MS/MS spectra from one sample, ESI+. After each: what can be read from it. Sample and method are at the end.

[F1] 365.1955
365.196/100 precursor,
347.186/76 C20H27O5+ (H2O lost),
287.164/62 C18H23O3+ (C2H6O3 lost),
107.086/52 C8H11+,
273.149/46 C17H21O3+ (C3H8O3 lost),
133.101/46,
315.159/46 C19H23O4+ (CH6O2 lost),
333.169/44 C19H25O5+ (CH4O lost),
301.180/43 C19H25O3+ (CH2O2 + H2O lost),
145.101/43,
329.175/42 C20H25O4+ (2 H2O lost),
305.175/42 C18H25O4+ (C2H4O2 lost),
119.086/41 C9H11+,
121.101/40,
259.170/40 C17H23O2+,
269.154/39 C18H21O2+ (C2H8O4 lost),
319.191/39 C19H27O4+ (CH2O2 lost),
159.117/38 C12H15+,
245.154/38 C16H21O2+,
175.112/38 C12H15O+,
135.081/38,
109.065/37 C7H9O+,
157.101/37 C12H13+,
95.086/37 C7H11+,
203.107/36 C13H15O2+,
227.143/36 C16H19O+,
177.091/35 C11H13O2+,
171.117/34 C13H15+
-> The ion is C20H29O6+. Estimated probability 1.00. Observed at 8.2 min.

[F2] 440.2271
391.174/100 C21H27O7+ (CH7NO lost),
405.189/87,
423.205/66,
377.196/65 C21H29O6+ (CH5NO2 lost),
345.169/65 C20H25O5+ (C2H9NO3 lost),
373.162/63,
313.143/51 C19H21O4+,
121.101/49,
285.148/49,
133.101/48,
95.086/45 C7H11+,
107.086/44 C8H11+,
119.086/42 C9H11+,
327.159/42 C20H23O4+,
359.185/41 C21H27O5+ (CH7NO3 lost),
387.220/40,
331.154/39 C19H23O5+,
387.174/39,
159.117/39 C12H15+,
109.102/39 C8H13+,
145.101/38,
299.164/38 C19H23O3+,
363.180/37 C20H27O6+ (C2H7NO2 lost),
317.175/37 C19H25O4+,
373.207/36,
405.230/36,
109.065/36 C7H9O+,
173.096/35
-> C22H34NO8+; most likely C22H30O8 as [M+NH4]+. No structure assigned. Estimated probability 0.95. Observed at 8.4 min.

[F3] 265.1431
265.144/100 precursor,
205.122/98 C13H17O2+ (C2H4O2 lost),
233.117/77 C14H17O3+ (CH4O lost),
219.138/62 C14H19O2+ (CH2O2 lost),
247.133/62 C15H19O3+ (H2O lost),
159.117/46 C12H15+,
187.112/44 C13H15O+ (C2H6O3 lost),
191.106/42 C12H15O2+ (C3H6O2 lost),
145.101/40,
247.169/37,
205.158/34,
173.133/30 C13H17+ (C2H4O4 lost),
119.086/29 C9H11+,
107.086/27 C8H11+,
163.112/27 C11H15O+,
121.101/26,
201.127/26 C14H17O+ (CH2O2 + H2O lost),
177.127/25 C12H17O+ (C3H4O3 lost),
131.086/25 C10H11+,
173.096/25,
149.096/24 C10H13O+,
229.123/23 C15H17O2+ (2 H2O lost),
205.087/22 C12H13O3+ (C3H8O lost),
95.086/22 C7H11+,
105.070/22 C8H9+,
177.091/21 C11H13O2+ (C4H8O2 lost),
147.117/21 C11H15+,
135.080/21
-> The ion is C15H21O4+. Estimated probability 1.00. Observed at 8.3 min.

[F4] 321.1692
321.169/100 precursor,
303.159/69 C18H23O4+ (H2O lost),
243.138/41 C16H19O2+ (C2H6O3 lost),
261.149/40 C16H21O3+ (C2H4O2 lost),
275.164/39 C17H23O3+ (CH2O2 lost),
201.127/30 C14H17O+,
257.154/29 C17H21O2+ (CH2O2 + H2O lost),
215.143/27 C15H19O+,
229.122/26 C15H17O2+ (C3H8O3 lost),
303.195/25,
289.143/25 C17H21O4+ (CH4O lost),
173.096/24,
145.101/23,
285.148/23 C18H21O3+ (2 H2O lost),
187.112/23 C13H15O+,
107.086/23 C8H11+,
215.107/22 C14H15O2+,
261.113/22 C15H17O4+ (C3H8O lost),
159.117/22 C12H15+,
135.080/21,
173.132/20 C13H17+,
119.086/20 C9H11+,
157.101/20 C12H13+,
133.101/20,
271.133/19 C17H19O3+ (CH6O2 lost),
149.096/17 C10H13O+,
121.101/17,
175.111/17 C12H15O+
-> C18H25O5+; most likely C18H24O5 as [M+H]+. No structure assigned. Estimated probability 0.88. Observed at 7.7 min.

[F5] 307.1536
307.153/100 precursor,
229.122/57 C15H17O2+ (C2H6O3 lost),
289.180/52,
247.132/51,
275.128/48 C16H19O4+ (CH4O lost),
289.144/44 C17H21O4+ (H2O lost),
187.112/43 C13H15O+,
201.127/40 C14H17O+,
215.107/36 C14H15O2+ (C3H8O3 lost),
159.117/34 C12H15+,
261.149/34 C16H21O3+ (CH2O2 lost),
173.096/31,
119.086/30 C9H11+,
107.086/30 C8H11+,
271.169/30,
145.101/29,
233.117/27 C14H17O3+ (C3H6O2 lost),
173.132/26 C13H17+,
189.127/26 C13H17O+,
135.080/26,
95.086/26 C7H11+,
133.101/25,
109.065/24 C7H9O+,
243.138/24 C16H19O2+ (CH2O2 + H2O lost),
205.122/24 C13H17O2+,
257.117/23 C16H17O3+ (CH6O2 lost),
243.174/23,
219.137/23
-> The ion is C17H23O5+. Estimated probability 1.00. Observed at 7.8 min.

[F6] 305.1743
305.175/100 precursor,
287.164/55 C18H23O3+ (H2O lost),
245.154/36 C16H21O2+ (C2H4O2 lost),
245.118/33 C15H17O3+ (C3H8O lost),
259.170/28 C17H23O2+ (CH2O2 lost),
287.129/26,
227.143/24 C16H19O+ (C2H6O3 lost),
157.101/22 C12H13+,
203.107/22 C13H15O2+,
259.133/21 C16H19O3+ (C2H6O lost),
185.096/21 C13H13O+,
227.107/21 C15H15O2+ (C3H10O2 lost),
217.122/20 C14H17O2+ (C4H8O2 lost),
171.117/19 C13H15+,
119.086/19 C9H11+,
269.154/18 C18H21O2+ (2 H2O lost),
187.112/18 C13H15O+,
189.091/18 C12H13O2+,
159.117/18 C12H15+,
199.112/18 C14H15O+,
241.158/18 C17H21O+ (CH2O2 + H2O lost),
107.086/17 C8H11+,
161.096/17,
135.080/17,
175.112/16 C12H15O+,
185.132/16 C14H17+,
145.101/16,
231.101/16 C14H15O3+ (C4H10O lost)
-> The ion is C18H25O4+. Estimated probability 1.00. Observed at 7.6 min.

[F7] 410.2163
375.180/100 C21H27O6+ (H2O + NH3 lost),
393.191/70 C21H29O7+ (NH3 lost),
357.170/47 C21H25O5+ (2 H2O + NH3 lost),
347.186/45 C20H27O5+ (CH5NO2 lost),
329.175/43 C20H25O4+ (CH7NO3 lost),
361.165/42 C20H25O6+ (CH7NO lost),
315.159/40 C19H23O4+ (C2H9NO3 lost),
393.152/33,
343.154/33 C20H23O5+ (CH9NO2 lost),
375.142/29,
347.148/29 C19H23O6+ (C2H9NO lost),
333.170/28 C19H25O5+ (C2H7NO2 lost),
269.154/26 C18H21O2+,
297.149/26 C19H21O3+,
301.144/24 C18H21O4+,
287.164/23 C18H23O3+,
375.219/22,
283.169/20 C19H23O2+,
255.138/20,
119.086/19 C9H11+,
361.127/18,
107.086/18 C8H11+,
315.122/18 C18H19O5+ (C3H13NO2 lost),
287.128/18,
311.164/18 C20H23O3+ (CH9NO4 lost),
325.144/18 C20H21O4+ (CH11NO3 lost),
301.180/18 C19H25O3+,
135.080/17
-> C21H32NO7+; most likely C21H28O7 as [M+NH4]+. No structure assigned. Estimated probability 0.97. Observed at 7.3 min.

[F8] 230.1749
141.091/100 C8H13O2+ (C4H11NO lost),
213.148/75 C12H21O3+ (NH3 lost),
99.081/26 C6H11O+,
129.091/10 C7H13O2+,
127.075/10 C7H11O2+,
109.065/8 C7H9O+,
97.065/7 C6H9O+,
111.081/7 C7H11O+,
115.076/5 C6H11O2+,
87.081/4 C5H11O+,
195.138/4,
83.086/3
-> C12H24NO3+; most likely C12H20O3 as [M+NH4]+. No structure assigned. Estimated probability 0.94. Observed at 8.4 min.

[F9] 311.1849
209.117/100 C12H17O3+,
237.112/66 C13H17O4+ (C4H10O lost),
265.180/25 C16H25O3+ (CH2O2 lost),
293.175/19 C17H25O4+ (H2O lost),
311.189/14,
255.122/11 C13H19O5+ (C4H8 lost),
191.107/10 C12H15O2+,
163.111/10 C11H15O+,
121.101/7,
145.101/6,
181.122/6 C11H17O2+,
127.075/6 C7H11O2+,
219.101/6,
247.169/6 C16H23O2+ (CH2O2 + H2O lost),
233.153/6 C15H21O2+ (C2H6O3 lost),
107.086/6 C8H11+,
173.096/6,
95.086/5 C7H11+,
205.122/5 C13H17O2+,
261.149/5 C16H21O3+ (CH6O2 lost),
149.096/5 C10H13O+,
119.086/5 C9H11+,
159.117/5 C12H15+,
123.081/5,
133.101/5,
173.133/5 C13H17+,
177.091/4 C11H13O2+,
252.233/4
-> The ion is C17H27O5+. Estimated probability 0.94. Observed at 8.2 min.

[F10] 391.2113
391.210/100 precursor,
149.023/58 C8H5O3+,
373.201/49 C22H29O5+ (H2O lost),
121.101/33,
107.086/31 C8H11+,
95.086/30 C7H11+,
81.070/29 C6H9+,
313.180/28 C20H25O3+ (C2H6O3 lost),
373.162/28,
331.154/27 C19H23O5+ (C3H8O lost),
355.191/27 C22H27O4+ (2 H2O lost),
119.086/27 C9H11+,
123.081/26,
109.065/26 C7H9O+,
159.117/26 C12H15+,
133.101/25,
161.096/25,
313.143/25 C19H21O4+ (C3H10O2 lost),
359.148/25,
135.081/25,
149.096/24 C10H13O+,
173.096/24,
105.070/23 C8H9+,
327.195/23 C21H27O3+ (CH2O2 + H2O lost),
253.122/23,
93.070/23 C7H9+,
147.080/22 C10H11O+,
175.112/22 C12H15O+
-> The ion is C22H31O6+. Estimated probability 1.00. Observed at 8.2 min.

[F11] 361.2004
361.201/100 precursor,
343.191/51 C21H27O4+ (H2O lost),
343.153/43,
283.169/39 C19H23O2+ (C2H6O3 lost),
119.085/33 C9H11+,
301.143/32 C18H21O4+ (C3H8O lost),
329.175/31 C20H25O4+ (CH4O lost),
241.122/30 C16H17O2+,
301.180/29 C19H25O3+ (C2H4O2 lost),
107.086/28 C8H11+,
315.196/27 C20H27O3+ (CH2O2 lost),
329.138/27,
145.101/26,
173.096/26,
255.138/25 C17H19O2+,
135.080/25,
269.154/25 C18H21O2+ (C3H8O3 lost),
133.101/24,
95.086/24 C7H11+,
315.159/23 C19H23O4+ (C2H6O lost),
159.117/23 C12H15+,
227.107/23 C15H15O2+,
157.101/23 C12H13+,
213.127/23 C15H17O+,
93.070/22 C7H9+,
283.133/22 C18H19O3+ (C3H10O2 lost),
325.180/22 C21H25O3+ (2 H2O lost),
199.111/21 C14H15O+
-> The ion is C21H29O5+. Estimated probability 1.00. Observed at 8.5 min.

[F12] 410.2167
375.180/100 C21H27O6+ (H2O + NH3 lost),
393.191/94 C21H29O7+ (NH3 lost),
361.164/74 C20H25O6+ (CH7NO lost),
347.185/65 C20H27O5+ (CH5NO2 lost),
315.159/57 C19H23O4+ (C2H9NO3 lost),
343.154/55 C20H23O5+ (CH9NO2 lost),
375.142/41,
357.169/40 C21H25O5+ (2 H2O + NH3 lost),
329.175/39 C20H25O4+ (CH7NO3 lost),
297.149/36 C19H21O3+,
333.170/36 C19H25O5+ (C2H7NO2 lost),
375.218/35,
107.086/32 C8H11+,
269.154/31 C18H21O2+,
287.164/30 C18H23O3+,
301.143/29 C18H21O4+,
119.086/26 C9H11+,
133.101/26,
357.207/26,
273.149/25 C17H21O3+,
259.133/24 C16H19O3+,
255.138/24,
283.133/24 C18H19O3+,
325.143/23 C20H21O4+ (CH11NO3 lost),
121.101/23,
109.101/23 C8H13+,
329.211/22,
159.117/22 C12H15+
-> C21H32NO7+; most likely C21H28O7 as [M+NH4]+. No structure assigned. Estimated probability 0.93. Observed at 8.0 min.

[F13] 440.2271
405.191/100 C22H29O7+ (H2O + NH3 lost),
391.177/72,
423.207/51,
345.170/50 C20H25O5+ (C2H9NO3 lost),
373.165/47 C21H25O6+ (CH9NO2 lost),
359.185/45 C21H27O5+ (CH7NO3 lost),
377.197/44 C21H29O6+ (CH5NO2 lost),
387.176/40,
327.160/34 C20H23O4+,
101.060/31 C5H9O2+,
121.101/28,
107.086/27 C8H11+,
119.086/27 C9H11+,
299.164/27 C19H23O3+,
363.181/27 C20H27O6+ (C2H7NO2 lost),
123.080/26,
285.149/26,
135.081/26,
149.096/26 C10H13O+,
161.096/25,
313.143/24 C19H21O4+,
133.101/24,
387.224/24 C19H33NO7+•,
229.124/23,
109.065/23 C7H9O+,
257.153/23 C17H21O2+,
331.154/23 C19H23O5+,
317.175/22 C19H25O4+
-> The ion is C22H34NO8+. Estimated probability 1.00. Observed at 7.8 min.

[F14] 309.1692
277.143/100 C16H21O4+ (CH4O lost),
309.170/79 precursor,
231.138/72 C15H19O2+ (C2H6O3 lost),
217.122/48 C14H17O2+ (C3H8O3 lost),
249.148/48 C15H21O3+ (C2H4O2 lost),
291.159/44 C17H23O4+ (H2O lost),
175.112/37 C12H15O+,
235.132/37 C14H19O3+ (C3H6O2 lost),
259.133/36 C16H19O3+ (CH6O2 lost),
189.127/35 C13H17O+,
263.165/32 C16H23O3+ (CH2O2 lost),
135.080/29,
203.143/27 C14H19O+,
133.101/27,
175.075/27 C11H11O2+,
189.091/26 C12H13O2+,
107.086/26 C8H11+,
213.127/26 C15H17O+ (C2H8O4 lost),
203.107/26 C13H15O2+,
171.117/25 C13H15+,
119.086/25 C9H11+,
145.101/24,
157.101/24 C12H13+,
245.154/23 C16H21O2+ (CH2O2 + H2O lost),
95.086/23 C7H11+,
161.096/22,
147.117/22 C11H15+,
105.070/21 C8H9+
-> The ion is C17H25O5+. Estimated probability 1.00. Observed at 8.2 min.

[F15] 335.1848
335.185/100 precursor,
317.174/74 C19H25O4+ (H2O lost),
271.169/43 C18H23O2+ (CH2O2 + H2O lost),
289.180/43 C18H25O3+ (CH2O2 lost),
257.153/43 C17H21O2+ (C2H6O3 lost),
299.164/40 C19H23O3+ (2 H2O lost),
317.138/38,
275.128/35 C16H19O4+ (C3H8O lost),
119.086/34 C9H11+,
257.117/33 C16H17O3+ (C3H10O2 lost),
229.158/32 C16H21O+,
187.112/32 C13H15O+,
145.101/31,
159.117/31 C12H15+,
243.138/31 C16H19O2+ (C3H8O3 lost),
229.122/31 C15H17O2+,
275.164/30 C17H23O3+ (C2H4O2 lost),
303.159/29 C18H23O4+ (CH4O lost),
107.086/28 C8H11+,
121.101/28,
215.107/27 C14H15O2+,
95.086/27 C7H11+,
161.096/27,
133.101/26,
123.081/26,
135.080/26,
173.096/26,
317.211/25
-> The ion is C19H27O5+. Estimated probability 1.00. Observed at 7.7 min.

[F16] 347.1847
347.186/100 precursor,
329.175/57 C20H25O4+ (H2O lost),
301.180/50 C19H25O3+ (CH2O2 lost),
283.169/37 C19H23O2+ (CH2O2 + H2O lost),
269.154/29 C18H21O2+ (C2H6O3 lost),
311.164/26 C20H23O3+ (2 H2O lost),
329.138/25,
287.165/24 C18H23O3+ (C2H4O2 lost),
287.129/22,
269.118/22 C17H17O3+ (C3H10O2 lost),
227.143/20 C16H19O+,
301.144/19 C18H21O4+ (C2H6O lost),
241.122/18 C16H17O2+,
241.158/18 C17H21O+,
227.107/18 C15H15O2+,
213.127/17 C15H17O+,
107.086/17 C8H11+,
157.101/17 C12H13+,
257.006/16,
149.096/16 C10H13O+,
173.096/16,
199.112/16 C14H15O+,
119.086/16 C9H11+,
255.138/15 C17H19O2+ (C3H8O3 lost),
145.101/15,
161.096/15,
109.065/15 C7H9O+,
135.081/15
-> The ion is C20H27O5+. Estimated probability 1.00. Observed at 7.3 min.

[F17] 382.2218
347.186/100 C20H27O5+ (H2O + NH3 lost),
365.159/58,
329.175/53 C20H25O4+ (2 H2O + NH3 lost),
347.149/52,
365.197/51 C20H29O6+ (NH3 lost),
301.180/45 C19H25O3+ (CH7NO3 lost),
319.191/44 C19H27O4+ (CH5NO2 lost),
319.154/39 C18H23O5+ (C2H9NO lost),
333.133/37,
287.164/33 C18H23O3+ (C2H9NO3 lost),
305.138/30 C17H21O5+ (C3H11NO lost),
287.128/29 C17H19O4+ (C3H13NO2 lost),
333.171/27 C19H25O5+ (CH7NO lost),
283.170/25 C19H23O2+ (CH9NO4 lost),
259.133/24,
301.144/24 C18H21O4+ (C2H11NO2 lost),
273.149/23 C17H21O3+,
315.159/22 C19H23O4+ (CH9NO2 lost),
269.154/22 C18H21O2+,
231.138/21 C15H19O2+,
259.169/20 C17H23O2+,
305.175/19 C18H25O4+ (C2H7NO2 lost),
245.117/19,
157.101/18 C12H13+,
315.123/18,
109.065/18 C7H9O+,
217.123/18 C14H17O2+,
322.911/17
-> C20H32NO6+; most likely C20H28O6 as [M+NH4]+. No structure assigned. Estimated probability 0.99. Observed at 7.5 min.

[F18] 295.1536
217.122/100 C14H17O2+ (C2H6O3 lost),
235.132/96 C14H19O3+ (C2H4O2 lost),
295.155/78 precursor,
263.128/68 C15H19O4+ (CH4O lost),
189.127/67 C13H17O+,
175.112/67 C12H15O+,
277.144/62 C16H21O4+ (H2O lost),
203.107/56 C13H15O2+ (C3H8O3 lost),
245.117/54 C15H17O3+ (CH6O2 lost),
249.148/51 C15H21O3+ (CH2O2 lost),
119.086/46 C9H11+,
133.101/45,
161.096/43,
277.180/42,
171.117/42 C13H15+,
221.117/40 C13H17O3+ (C3H6O2 lost),
231.138/40 C15H19O2+ (CH2O2 + H2O lost),
121.101/38,
147.117/37 C11H15+,
157.101/36 C12H13+,
145.101/36,
107.086/34 C8H11+,
199.112/33 C14H15O+ (C2H8O4 lost),
105.070/31 C8H9+,
147.080/31 C10H11O+,
189.091/31 C12H13O2+,
161.132/30 C12H17+,
159.117/30 C12H15+
-> C16H23O5+; most likely C16H22O5 as [M+H]+. No structure assigned. Estimated probability 0.83. Observed at 7.7 min.

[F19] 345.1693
135.080/100,
345.169/71 precursor,
234.112/43,
327.159/23 C20H23O4+ (H2O lost),
299.164/19 C19H23O3+ (CH2O2 lost),
285.149/17 C18H21O3+ (C2H4O2 lost),
267.138/15 C18H19O2+ (C2H6O3 lost),
173.096/13,
327.196/13,
225.127/13 C16H17O+,
161.096/13,
119.086/12 C9H11+,
239.143/12 C17H19O+,
281.154/12 C19H21O2+ (CH2O2 + H2O lost),
211.112/10 C15H15O+,
147.080/10 C10H11O+,
95.086/10 C7H11+,
253.123/10 C17H17O2+ (C3H8O3 lost),
107.086/10 C8H11+,
157.101/10 C12H13+,
133.101/9,
271.133/9 C17H19O3+ (C3H6O2 lost),
285.114/9,
171.117/9 C13H15+,
313.144/9 C19H21O4+ (CH4O lost),
105.070/9 C8H9+,
187.112/9 C13H15O+,
215.107/9 C14H15O2+
-> The ion is C20H25O5+. Estimated probability 1.00. Observed at 8.1 min.

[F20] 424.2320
389.196/100 C22H29O6+ (H2O + NH3 lost),
329.174/54 C20H25O4+ (C2H9NO3 lost),
407.215/52,
375.181/52 C21H27O6+ (CH7NO lost),
407.159/50,
371.185/45 C22H27O5+ (2 H2O + NH3 lost),
357.170/43 C21H25O5+ (CH9NO2 lost),
389.156/42,
361.201/41 C21H29O5+ (CH5NO2 lost),
343.191/38 C21H27O4+ (CH7NO3 lost),
375.142/35,
361.163/32,
329.137/31,
107.086/30 C8H11+,
301.143/30,
347.185/30 C20H27O5+ (C2H7NO2 lost),
347.148/29 C19H23O6+ (C3H11NO lost),
95.086/28 C7H11+,
149.096/28 C10H13O+,
109.065/28 C7H9O+,
135.080/27,
171.117/26 C13H15+,
145.101/26,
133.101/26,
343.153/26 C20H23O5+ (C2H11NO2 lost),
269.153/25,
93.070/24 C7H9+,
119.086/24 C9H11+
-> C22H34NO7+; most likely C22H30O7 as [M+NH4]+. No structure assigned. Estimated probability 0.92. Observed at 8.1 min.

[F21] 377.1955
377.195/100 precursor,
359.185/62 C21H27O5+ (H2O lost),
299.164/46 C19H23O3+ (C2H6O3 lost),
313.180/32 C20H25O3+ (CH2O2 + H2O lost),
341.175/30 C21H25O4+ (2 H2O lost),
107.086/29 C8H11+,
317.175/28 C19H25O4+ (C2H4O2 lost),
345.171/27 C20H25O5+ (CH4O lost),
229.122/27 C15H17O2+,
271.168/27,
285.149/26 C18H21O3+ (C3H8O3 lost),
119.086/26 C9H11+,
281.153/25 C19H21O2+ (C2H8O4 lost),
243.138/25 C16H19O2+,
331.191/25 C20H27O4+ (CH2O2 lost),
109.065/25 C7H9O+,
133.101/24,
359.147/24,
135.080/24,
123.081/24,
145.101/23,
187.112/23 C13H15O+,
157.101/23 C12H13+,
317.139/23 C18H21O5+ (C3H8O lost),
161.096/23,
299.128/23 C18H19O4+ (C3H10O2 lost),
215.106/22 C14H15O2+,
225.128/22 C16H17O+
-> The ion is C21H29O6+. Likely class: Prenol lipids. Estimated probability 1.00. Observed at 7.6 min.

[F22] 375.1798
375.179/100 precursor,
357.169/36 C21H25O5+ (H2O lost),
357.207/28,
343.155/25 C20H23O5+ (CH4O lost),
297.149/25 C19H21O3+ (C2H6O3 lost),
329.175/21 C20H25O4+ (CH2O2 lost),
315.159/20 C19H23O4+ (C2H4O2 lost),
269.154/19 C18H21O2+,
109.065/19 C7H9O+,
255.138/18 C17H19O2+,
339.196/18,
149.096/17 C10H13O+,
135.081/17,
133.101/16,
107.086/16 C8H11+,
93.070/16 C7H9+,
119.086/15 C9H11+,
95.086/15 C7H11+,
311.201/15,
241.121/15,
213.128/15 C15H17O+,
187.111/15 C13H15O+,
121.101/15,
145.101/15,
123.081/14,
283.165/14,
311.164/14 C20H23O3+ (CH2O2 + H2O lost),
227.107/14 C15H15O2+
-> The ion is C21H27O6+. Likely class: Prenol lipids. Estimated probability 1.00. Observed at 7.8 min.
Structure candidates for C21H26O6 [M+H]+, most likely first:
- 2-Desmethylquassin, COC1=C(C)C2CC(=O)OC3CC4C(C)C=C(O)C(=O)C4(C)C(C1=O)C32C 12%
- COC1=CC(C)C2CC3OC(=O)CC4C(C)=C(O)C(=O)C(C2(C)C1=O)C34C 6%
- something else 82%

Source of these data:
Source given for the study: environmental samples
Acquired on: Q Exactive
Preparation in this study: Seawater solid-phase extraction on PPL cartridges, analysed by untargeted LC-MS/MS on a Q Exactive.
Material: coastal sea water DOM
Extract: PPL solid-phase extraction
Data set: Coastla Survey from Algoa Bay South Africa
